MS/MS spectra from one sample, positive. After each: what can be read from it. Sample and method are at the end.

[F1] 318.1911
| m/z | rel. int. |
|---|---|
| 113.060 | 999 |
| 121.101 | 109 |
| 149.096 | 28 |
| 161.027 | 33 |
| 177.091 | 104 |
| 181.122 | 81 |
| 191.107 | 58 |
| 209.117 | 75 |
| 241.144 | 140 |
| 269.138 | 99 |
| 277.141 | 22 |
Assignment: Likely formula C15H24O6 ([M+NH4]+, ion C15H28NO6+). Estimated probability 0.94. It comes off at 9.4 min.
Peak formulas, by exact mass: 113.060 C6H9O2+; 121.101 C9H13+; 181.122 C11H17O2+; 191.107 C12H15O2+; 209.117 C12H17O3+; 241.144 C13H21O4+ (loss of C2H7NO2); 269.138 C14H21O5+ (loss of CH7NO)
Candidates for C15H24O6 [M+NH4]+, with the chance of each: 2-[2-(2-prop-2-enoyloxypropoxy)propoxy]propyl prop-2-enoate, C=CC(=O)OCC(C)OCC(C)OCC(C)OC(=O)C=C (0.07); C=C(C)C(=O)OCCOCCCOCCOC(=O)C(=C)C (0.04); something else (0.89)

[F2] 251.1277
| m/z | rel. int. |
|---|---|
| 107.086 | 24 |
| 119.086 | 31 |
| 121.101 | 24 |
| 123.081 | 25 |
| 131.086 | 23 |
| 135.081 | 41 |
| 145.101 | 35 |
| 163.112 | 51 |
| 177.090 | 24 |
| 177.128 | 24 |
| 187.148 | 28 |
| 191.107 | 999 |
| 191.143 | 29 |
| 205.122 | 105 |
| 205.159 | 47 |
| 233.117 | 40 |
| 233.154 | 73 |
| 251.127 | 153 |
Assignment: Likely formula C14H18O4 ([M+H]+, ion C14H19O4+). Estimated probability 0.83. It comes off at 8.5 min.
Peak formulas, by exact mass: 135.081 C9H11O+; 163.112 C11H15O+ (loss of C3H4O3); 191.107 C12H15O2+ (loss of C2H4O2); 205.122 C13H17O2+ (loss of CH2O2); 251.127 C14H19O4+ (precursor)

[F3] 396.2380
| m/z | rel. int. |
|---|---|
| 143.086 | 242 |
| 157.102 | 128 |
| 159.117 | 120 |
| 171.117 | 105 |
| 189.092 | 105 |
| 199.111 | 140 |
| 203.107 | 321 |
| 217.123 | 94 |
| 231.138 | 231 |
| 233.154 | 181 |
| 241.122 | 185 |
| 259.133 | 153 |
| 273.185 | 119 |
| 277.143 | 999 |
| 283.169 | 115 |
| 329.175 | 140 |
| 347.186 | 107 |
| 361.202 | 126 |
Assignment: Likely formula C21H30O6 ([M+NH4]+, ion C21H34NO6+). Estimated probability 0.98. It comes off at 8.7 min.
Peak formulas, by exact mass: 143.086 C11H11+; 157.102 C12H13+; 159.117 C12H15+; 171.117 C13H15+; 189.092 C12H13O2+; 199.111 C14H15O+; 203.107 C13H15O2+; 217.123 C14H17O2+; 231.138 C15H19O2+; 233.154 C15H21O2+; 273.185 C18H25O2+; 277.143 C16H21O4+; 283.169 C19H23O2+; 329.175 C20H25O4+ (loss of CH9NO2); 347.186 C20H27O5+ (loss of CH7NO); 361.202 C21H29O5+ (loss of H2O + NH3)

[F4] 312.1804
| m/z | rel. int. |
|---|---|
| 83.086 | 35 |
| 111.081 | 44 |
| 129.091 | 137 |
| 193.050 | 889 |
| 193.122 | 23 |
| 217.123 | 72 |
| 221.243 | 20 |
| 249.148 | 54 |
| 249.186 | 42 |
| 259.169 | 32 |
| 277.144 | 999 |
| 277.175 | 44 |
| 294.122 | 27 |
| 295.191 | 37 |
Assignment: Likely formula C16H22O5 ([M+NH4]+, ion C16H26NO5+). Estimated probability 0.95. It comes off at 8.7 min.
Peak formulas, by exact mass: 111.081 C7H11O+; 129.091 C7H13O2+; 217.123 C14H17O2+ (loss of C2H9NO3); 249.148 C15H21O3+ (loss of CH5NO2); 277.144 C16H21O4+ (loss of H2O + NH3)

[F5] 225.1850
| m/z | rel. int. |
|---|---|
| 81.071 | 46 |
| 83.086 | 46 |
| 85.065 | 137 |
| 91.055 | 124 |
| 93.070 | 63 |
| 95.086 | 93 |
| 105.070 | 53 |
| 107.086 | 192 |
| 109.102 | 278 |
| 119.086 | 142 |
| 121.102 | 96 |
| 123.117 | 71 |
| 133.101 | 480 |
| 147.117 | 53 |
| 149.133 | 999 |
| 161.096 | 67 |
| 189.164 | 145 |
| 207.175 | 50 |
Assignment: Likely formula C14H24O2 ([M+H]+, ion C14H25O2+). Estimated probability 0.73. It comes off at 9.5 min.
Peak formulas, by exact mass: 81.071 C6H9+; 83.086 C6H11+; 85.065 C5H9O+; 91.055 C7H7+; 93.070 C7H9+; 95.086 C7H11+; 105.070 C8H9+; 107.086 C8H11+; 109.102 C8H13+; 119.086 C9H11+; 121.102 C9H13+; 123.117 C9H15+; 147.117 C11H15+ (loss of C3H10O2); 149.133 C11H17+ (loss of C3H8O2); 189.164 C14H21+ (loss of 2 H2O); 207.175 C14H23O+ (loss of H2O)

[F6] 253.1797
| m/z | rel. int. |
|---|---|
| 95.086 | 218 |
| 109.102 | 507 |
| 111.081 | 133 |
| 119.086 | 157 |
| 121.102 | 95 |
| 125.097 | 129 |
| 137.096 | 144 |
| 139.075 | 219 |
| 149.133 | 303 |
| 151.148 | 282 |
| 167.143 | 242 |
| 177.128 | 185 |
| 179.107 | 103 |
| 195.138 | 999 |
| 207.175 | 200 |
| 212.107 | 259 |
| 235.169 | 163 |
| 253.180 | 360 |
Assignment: Level 3: related to the [M+H-2H2O]+ ion of Dihydroartemisinin, CC1CCC2C(C)C(O)OC3OC4(C)CCC1C32OO4, with +H4 (+4.0313 Da). Ion formula C15H25O3+. The scaffold is a hypothesis. It comes off at 9.6 min.
Peak formulas, by exact mass: 95.086 C7H11+; 109.102 C8H13+; 119.086 C9H11+; 121.102 C9H13+; 125.097 C8H13O+; 137.096 C9H13O+; 149.133 C11H17+; 151.148 C11H19+; 167.143 C11H19O+ (loss of C4H6O2); 177.128 C12H17O+ (loss of C3H8O2); 179.107 C11H15O2+ (loss of C4H10O); 195.138 C12H19O2+ (loss of C3H6O); 207.175 C14H23O+ (loss of CH2O2); 235.169 C15H23O2+ (loss of H2O); 253.180 C15H25O3+ (precursor)

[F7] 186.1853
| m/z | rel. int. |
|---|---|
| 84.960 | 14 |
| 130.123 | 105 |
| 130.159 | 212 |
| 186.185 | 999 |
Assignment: Likely formula C11H23NO ([M+H]+, ion C11H24NO+). Estimated probability 0.99. It comes off at 9.4 min.
Peak formulas, by exact mass: 130.123 C7H16NO+ (loss of C4H8); 130.159 C8H20N+ (loss of C3H4O); 186.185 C11H24NO+ (precursor)
Candidates for C11H23NO [M+H]+, with the chance of each: N,N-dibutylpropanamide, CCCCN(CCCC)C(=O)CC (0.31); something else (0.69)

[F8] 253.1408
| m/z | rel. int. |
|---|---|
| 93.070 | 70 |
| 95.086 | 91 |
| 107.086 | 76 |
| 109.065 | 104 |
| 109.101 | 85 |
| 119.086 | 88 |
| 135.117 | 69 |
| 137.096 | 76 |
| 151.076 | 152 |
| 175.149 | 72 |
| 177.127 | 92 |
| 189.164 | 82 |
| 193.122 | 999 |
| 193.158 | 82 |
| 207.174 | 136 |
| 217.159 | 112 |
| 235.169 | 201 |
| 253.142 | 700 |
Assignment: Likely formula C12H22O4 ([M+Na]+, ion C12H22NaO4+). Another ion of the same compound would help confirm this. Estimated probability 0.90. It comes off at 8.8 min.
Peak formulas, by exact mass: 93.070 C7H9+; 95.086 C7H11+; 107.086 C8H11+; 109.065 C7H9O+; 109.101 C8H13+; 119.086 C9H11+; 135.117 C10H15+; 137.096 C9H13O+; 151.076 C9H11O2+; 177.127 C12H17O+ (loss of H5NaO3); 193.122 C12H17O2+ (loss of H5NaO2); 253.142 C12H22NaO4+ (precursor)

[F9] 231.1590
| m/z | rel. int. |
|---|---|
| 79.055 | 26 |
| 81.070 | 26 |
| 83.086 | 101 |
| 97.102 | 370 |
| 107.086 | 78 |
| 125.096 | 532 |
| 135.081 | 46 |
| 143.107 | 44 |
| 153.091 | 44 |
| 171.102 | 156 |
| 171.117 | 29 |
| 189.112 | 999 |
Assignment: Likely formula C12H22O4 ([M+H]+, ion C12H23O4+). Estimated probability 1.00. It comes off at 8.8 min.
Peak formulas, by exact mass: 83.086 C6H11+; 97.102 C7H13+; 107.086 C8H11+; 125.096 C8H13O+; 135.081 C9H11O+ (loss of C3H12O3); 143.107 C8H15O2+ (loss of C4H8O2); 153.091 C9H13O2+ (loss of C3H10O2); 171.102 C9H15O3+ (loss of C3H8O); 189.112 C9H17O4+ (loss of C3H6)
Candidates for C12H22O4 [M+H]+, with the chance of each: 9-oxo-9-propan-2-yloxynonanoic acid, CC(C)OC(=O)CCCCCCCC(=O)O (in silico) (0.06); 9-oxo-9-propoxynonanoic acid, CCCOC(=O)CCCCCCCC(=O)O (in silico) (0.05); something else (0.89)

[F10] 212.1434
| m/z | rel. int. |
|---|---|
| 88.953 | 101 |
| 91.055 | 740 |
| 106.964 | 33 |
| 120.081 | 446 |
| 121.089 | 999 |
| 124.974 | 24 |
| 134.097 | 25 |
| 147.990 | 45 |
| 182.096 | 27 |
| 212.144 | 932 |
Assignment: Likely formula C15H17N ([M+H]+, ion C15H18N+). Likely class: Benzene and substituted derivatives. Estimated probability 0.99. It comes off at 8.7 min.
Peak formulas, by exact mass: 91.055 C7H7+; 120.081 C8H10N+ (loss of C7H8); 121.089 C8H11N+•; 212.144 C15H18N+ (precursor)
Candidates, with the chance of each: N-benzyl-N-ethylaniline, CCN(Cc1ccccc1)c1ccccc1 as [M+H]+ (0.08); benzyl-dimethyl-phenylazanium, C[N+](C)(Cc1ccccc1)c1ccccc1 as [M]+ (0.04); something else (0.88)

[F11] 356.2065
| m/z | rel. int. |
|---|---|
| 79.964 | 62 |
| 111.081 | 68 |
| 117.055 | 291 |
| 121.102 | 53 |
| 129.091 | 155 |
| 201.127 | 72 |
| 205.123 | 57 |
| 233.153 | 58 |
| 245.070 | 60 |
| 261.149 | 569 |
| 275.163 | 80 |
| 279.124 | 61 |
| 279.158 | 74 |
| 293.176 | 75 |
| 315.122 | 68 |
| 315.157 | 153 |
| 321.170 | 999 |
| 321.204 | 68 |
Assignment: Composition C18H30NO6+; not identified further. Estimated probability 0.92. It comes off at 8.8 min.
Peak formulas, by exact mass: 111.081 C7H11O+; 117.055 C5H9O3+; 121.102 C9H13+; 129.091 C7H13O2+; 205.123 C13H17O2+; 233.153 C15H21O2+; 261.149 C16H21O3+ (loss of C2H9NO3); 293.176 C17H25O4+ (loss of CH5NO2); 321.170 C18H25O5+ (loss of H2O + NH3)

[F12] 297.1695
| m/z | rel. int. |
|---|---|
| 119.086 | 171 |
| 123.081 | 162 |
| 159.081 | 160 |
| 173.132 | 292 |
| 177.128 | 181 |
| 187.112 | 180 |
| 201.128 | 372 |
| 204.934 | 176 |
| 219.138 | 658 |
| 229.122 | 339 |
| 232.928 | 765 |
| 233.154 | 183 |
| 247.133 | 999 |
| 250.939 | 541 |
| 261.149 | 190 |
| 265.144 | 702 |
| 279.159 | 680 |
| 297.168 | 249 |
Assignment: Likely formula C16H24O5 ([M+H]+, ion C16H25O5+). Estimated probability 0.92. It comes off at 8.8 min.
Peak formulas, by exact mass: 119.086 C9H11+; 123.081 C8H11O+; 159.081 C11H11O+; 173.132 C13H17+; 177.128 C12H17O+; 187.112 C13H15O+; 201.128 C14H17O+ (loss of C2H8O4); 219.138 C14H19O2+ (loss of C2H6O3); 229.122 C15H17O2+ (loss of CH8O3); 233.154 C15H21O2+ (loss of CH2O2 + H2O); 247.133 C15H19O3+ (loss of CH6O2); 261.149 C16H21O3+ (loss of 2 H2O); 265.144 C15H21O4+ (loss of CH4O); 279.159 C16H23O4+ (loss of H2O); 297.168 C16H25O5+ (precursor)

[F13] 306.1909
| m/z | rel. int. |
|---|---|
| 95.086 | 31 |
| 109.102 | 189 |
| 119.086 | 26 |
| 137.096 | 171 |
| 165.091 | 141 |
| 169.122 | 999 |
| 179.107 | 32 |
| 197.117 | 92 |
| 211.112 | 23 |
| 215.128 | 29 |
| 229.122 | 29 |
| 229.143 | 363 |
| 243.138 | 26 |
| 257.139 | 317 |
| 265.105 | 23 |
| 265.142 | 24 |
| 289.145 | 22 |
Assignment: Likely formula C14H24O6 ([M+NH4]+, ion C14H28NO6+). Likely class: Fatty Acyls. Estimated probability 1.00. It comes off at 8.8 min.
Peak formulas, by exact mass: 109.102 C8H13+; 137.096 C9H13O+; 165.091 C10H13O2+; 169.122 C10H17O2+; 197.117 C11H17O3+; 229.143 C12H21O4+ (loss of C2H7NO2); 257.139 C13H21O5+ (loss of CH7NO)

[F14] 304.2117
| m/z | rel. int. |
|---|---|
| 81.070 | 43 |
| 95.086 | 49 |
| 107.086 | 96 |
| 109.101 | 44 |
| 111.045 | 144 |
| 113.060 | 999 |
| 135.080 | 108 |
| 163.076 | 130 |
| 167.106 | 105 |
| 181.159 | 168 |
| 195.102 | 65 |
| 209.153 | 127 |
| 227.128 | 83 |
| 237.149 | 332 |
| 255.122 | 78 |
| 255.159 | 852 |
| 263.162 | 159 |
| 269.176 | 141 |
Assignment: Likely formula C15H26O5 ([M+NH4]+, ion C15H30NO5+). Estimated probability 0.95. It comes off at 8.8 min.
Peak formulas, by exact mass: 81.070 C6H9+; 95.086 C7H11+; 107.086 C8H11+; 109.101 C8H13+; 111.045 C6H7O2+; 113.060 C6H9O2+; 135.080 C9H11O+; 163.076 C10H11O2+; 167.106 C10H15O2+; 181.159 C12H21O+; 209.153 C13H21O2+ (loss of C2H9NO3); 227.128 C12H19O4+ (loss of C3H11NO); 237.149 C14H21O3+ (loss of CH9NO2); 255.159 C14H23O4+ (loss of CH7NO); 269.176 C15H25O4+ (loss of H2O + NH3)

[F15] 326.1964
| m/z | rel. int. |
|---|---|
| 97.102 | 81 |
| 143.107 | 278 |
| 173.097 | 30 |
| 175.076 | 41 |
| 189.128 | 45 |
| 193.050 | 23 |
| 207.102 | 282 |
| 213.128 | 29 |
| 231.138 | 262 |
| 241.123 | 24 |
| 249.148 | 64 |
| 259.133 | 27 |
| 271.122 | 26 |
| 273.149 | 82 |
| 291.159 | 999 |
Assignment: Likely formula C17H24O5 ([M+NH4]+, ion C17H28NO5+). Estimated probability 0.96. It comes off at 9.2 min.
Peak formulas, by exact mass: 97.102 C7H13+; 143.107 C8H15O2+; 175.076 C11H11O2+; 189.128 C13H17O+; 207.102 C12H15O3+; 231.138 C15H19O2+ (loss of C2H9NO3); 249.148 C15H21O3+ (loss of C2H7NO2); 273.149 C17H21O3+ (loss of 2 H2O + NH3); 291.159 C17H23O4+ (loss of H2O + NH3)

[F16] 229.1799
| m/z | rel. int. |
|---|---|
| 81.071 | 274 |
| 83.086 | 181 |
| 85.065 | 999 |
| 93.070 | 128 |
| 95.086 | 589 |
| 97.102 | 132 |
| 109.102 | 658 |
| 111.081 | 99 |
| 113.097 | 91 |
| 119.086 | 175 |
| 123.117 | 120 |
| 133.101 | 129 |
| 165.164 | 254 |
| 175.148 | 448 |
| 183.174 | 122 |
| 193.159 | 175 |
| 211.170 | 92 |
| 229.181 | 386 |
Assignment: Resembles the [M+H-H2O]+ spectrum of Brassylic acid (O=C(O)CCCCCCCCCCCC(=O)O, m/z 227.1642); the precursor differs by +H2. That gives C13H25O3+. The formula is firmer than the structure. It comes off at 9.3 min.
Peak formulas, by exact mass: 81.071 C6H9+; 83.086 C6H11+; 85.065 C5H9O+; 93.070 C7H9+; 95.086 C7H11+; 97.102 C7H13+; 109.102 C8H13+; 111.081 C7H11O+; 113.097 C7H13O+; 119.086 C9H11+; 123.117 C9H15+; 133.101 C10H13+ (loss of C3H12O3); 165.164 C12H21+ (loss of CH2O2 + H2O); 175.148 C13H19+ (loss of 3 H2O); 183.174 C12H23O+ (loss of CH2O2); 193.159 C13H21O+ (loss of 2 H2O); 211.170 C13H23O2+ (loss of H2O); 229.181 C13H25O3+ (precursor)

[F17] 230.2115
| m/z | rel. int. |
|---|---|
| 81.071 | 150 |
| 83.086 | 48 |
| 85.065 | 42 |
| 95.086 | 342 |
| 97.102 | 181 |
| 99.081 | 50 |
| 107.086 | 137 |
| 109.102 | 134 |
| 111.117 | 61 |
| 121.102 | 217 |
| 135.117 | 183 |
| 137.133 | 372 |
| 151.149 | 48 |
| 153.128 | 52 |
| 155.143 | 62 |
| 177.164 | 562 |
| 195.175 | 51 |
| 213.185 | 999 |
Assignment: Composition C13H28NO2+; not identified further. Likely class: Organooxygen compounds. Estimated probability 1.00. It comes off at 9.3 min.
Peak formulas, by exact mass: 81.071 C6H9+; 83.086 C6H11+; 85.065 C5H9O+; 95.086 C7H11+; 97.102 C7H13+; 99.081 C6H11O+; 107.086 C8H11+; 109.102 C8H13+; 111.117 C8H15+; 121.102 C9H13+; 135.117 C10H15+ (loss of C3H13NO2); 137.133 C10H17+ (loss of C3H11NO2); 151.149 C11H19+ (loss of C2H9NO2); 153.128 C10H17O+ (loss of C3H11NO); 155.143 C10H19O+ (loss of C3H9NO); 177.164 C13H21+ (loss of 2 H2O + NH3); 195.175 C13H23O+ (loss of H2O + NH3); 213.185 C13H25O2+ (loss of NH3)

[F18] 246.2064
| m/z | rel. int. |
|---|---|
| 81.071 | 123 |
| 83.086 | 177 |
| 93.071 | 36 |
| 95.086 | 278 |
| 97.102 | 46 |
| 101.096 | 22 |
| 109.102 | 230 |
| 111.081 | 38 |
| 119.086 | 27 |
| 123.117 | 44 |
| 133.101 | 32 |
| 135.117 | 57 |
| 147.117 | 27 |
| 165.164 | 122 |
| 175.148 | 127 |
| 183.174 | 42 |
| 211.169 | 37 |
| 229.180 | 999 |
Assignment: Composition C13H28NO3+; not identified further. Estimated probability 1.00. It comes off at 9.1 min.
Peak formulas, by exact mass: 81.071 C6H9+; 83.086 C6H11+; 95.086 C7H11+; 97.102 C7H13+; 109.102 C8H13+; 123.117 C9H15+; 135.117 C10H15+; 165.164 C12H21+ (loss of CH7NO3); 175.148 C13H19+ (loss of H9NO3); 183.174 C12H23O+ (loss of CH5NO2); 229.180 C13H25O3+ (loss of NH3)

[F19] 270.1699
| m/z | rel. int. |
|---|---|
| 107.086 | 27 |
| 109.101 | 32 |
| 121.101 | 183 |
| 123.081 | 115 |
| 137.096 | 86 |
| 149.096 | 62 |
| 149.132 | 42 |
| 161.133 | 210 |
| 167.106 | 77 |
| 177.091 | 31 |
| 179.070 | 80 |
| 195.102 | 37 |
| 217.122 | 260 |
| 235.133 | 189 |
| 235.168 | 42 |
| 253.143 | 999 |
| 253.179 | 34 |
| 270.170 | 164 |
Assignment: Likely formula C14H20O4 ([M+NH4]+, ion C14H24NO4+). Estimated probability 0.98. It comes off at 8.9 min.
Peak formulas, by exact mass: 121.101 C9H13+; 123.081 C8H11O+; 137.096 C9H13O+; 149.096 C10H13O+; 149.132 C11H17+; 161.133 C12H17+; 167.106 C10H15O2+; 217.122 C14H17O2+ (loss of 2 H2O + NH3); 235.133 C14H19O3+ (loss of H2O + NH3); 253.143 C14H21O4+ (loss of NH3); 270.170 C14H24NO4+ (precursor)
Candidates for C14H20O4 [M+NH4]+, with the chance of each: CC1CCC2CC(=O)OC3OC4(C)CCC1C23O4 (0.13); Talaperoxide d, CC1(C)CCC(=O)C2(C)OOC3CC12CCC3=O (0.03); something else (0.84)

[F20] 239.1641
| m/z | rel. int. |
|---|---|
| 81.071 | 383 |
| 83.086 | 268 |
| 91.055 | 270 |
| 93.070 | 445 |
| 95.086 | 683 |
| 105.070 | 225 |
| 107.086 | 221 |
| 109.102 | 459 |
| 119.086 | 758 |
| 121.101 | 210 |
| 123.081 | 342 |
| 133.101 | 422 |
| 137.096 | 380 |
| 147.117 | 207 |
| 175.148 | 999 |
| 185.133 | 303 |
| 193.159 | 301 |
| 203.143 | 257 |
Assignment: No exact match. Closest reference: Brassylic acid, O=C(O)CCCCCCCCCCCC(=O)O ([M+H-H2O]+ 227.1642), shifted by +12.0000 (+C). That gives C14H23O3+. The scaffold is a hypothesis. It comes off at 8.6 min.
Peak formulas, by exact mass: 81.071 C6H9+; 83.086 C6H11+; 91.055 C7H7+; 93.070 C7H9+; 95.086 C7H11+; 105.070 C8H9+; 107.086 C8H11+; 109.102 C8H13+; 119.086 C9H11+; 121.101 C9H13+; 123.081 C8H11O+; 133.101 C10H13+; 137.096 C9H13O+; 147.117 C11H15+ (loss of C3H8O3); 175.148 C13H19+ (loss of CH2O2 + H2O); 185.133 C14H17+ (loss of 3 H2O); 193.159 C13H21O+ (loss of CH2O2); 203.143 C14H19O+ (loss of 2 H2O)

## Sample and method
Source given for the study: environmental samples
Instrument: Q Exactive
Setting: surface seawater, pier
Method: acidic mobile phase
Material: seawater dissolved organic matter
Title: 2D-DOM I
Keywords: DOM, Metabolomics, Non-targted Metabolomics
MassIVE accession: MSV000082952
